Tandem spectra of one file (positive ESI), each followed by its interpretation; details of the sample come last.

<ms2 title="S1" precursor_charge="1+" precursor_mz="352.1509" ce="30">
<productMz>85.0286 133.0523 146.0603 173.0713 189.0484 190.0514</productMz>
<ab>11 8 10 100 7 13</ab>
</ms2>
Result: Ion C16H22N3O6+, likely [M+NH4]+ of C16H18N2O6; structure open. It comes off at 2.4 min.
Possible structures for C16H18N2O6 [M+NH4]+ (probability): Cappariloside A, N#CCc1c[nH]c2cccc(OC3OC(CO)C(O)C(O)C3O)c12: 0.16 | N#CCc1cn(OC2OC(CO)C(O)C(O)C2O)c2ccccc12: 0.04 | N#CCc1c[nH]c2cc(OC3OC(CO)C(O)C(O)C3O)ccc12: 0.04 | something else: 0.76

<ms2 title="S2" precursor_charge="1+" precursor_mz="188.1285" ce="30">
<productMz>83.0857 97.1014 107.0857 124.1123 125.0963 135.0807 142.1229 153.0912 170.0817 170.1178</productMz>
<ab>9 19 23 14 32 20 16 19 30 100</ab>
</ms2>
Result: Peaks explained: 170.1178 C9H16NO2+, 135.0807 C9H11O+, 125.0963 C8H13O+, 107.0857 C8H11+. Ion C9H18NO3+, likely [M+H]+ of C9H17NO3; structure open. It comes off at 2.4 min.
Possible structures for C9H17NO3 [M+H]+ (probability): 9-amino-9-oxononanoic acid, NC(=O)CCCCCCCC(=O)O: 0.35 | 8-amino-7-oxononanoic acid, CC(N)C(=O)CCCCCC(=O)O: 0.07 | 8-amino-2-methyl-8-oxooctanoic acid, CC(CCCCCC(N)=O)C(=O)O: 0.05 | something else: 0.53

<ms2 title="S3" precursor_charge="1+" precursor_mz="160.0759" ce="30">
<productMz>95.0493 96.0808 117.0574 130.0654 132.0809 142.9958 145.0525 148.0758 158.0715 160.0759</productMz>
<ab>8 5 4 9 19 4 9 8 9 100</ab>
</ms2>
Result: Ion formula C10H10NO+; adduct and structure open. It comes off at 2.4 min.
Possible structures for C10H11NO2 [M+H-H2O]+ (probability): (4-methoxy-1H-indol-3-yl)methanol, COc1cccc2[nH]cc(CO)c12: 0.10 | something else: 0.90

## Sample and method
Species: Arabidopsis thaliana
Acquired on: Thermo Q Exactive HF hybrid Orbitrap
Material: plant tissue
Method: HILIC amide, positive mode
Dataset: Arabidopsis Nit1 knockout metabolomics
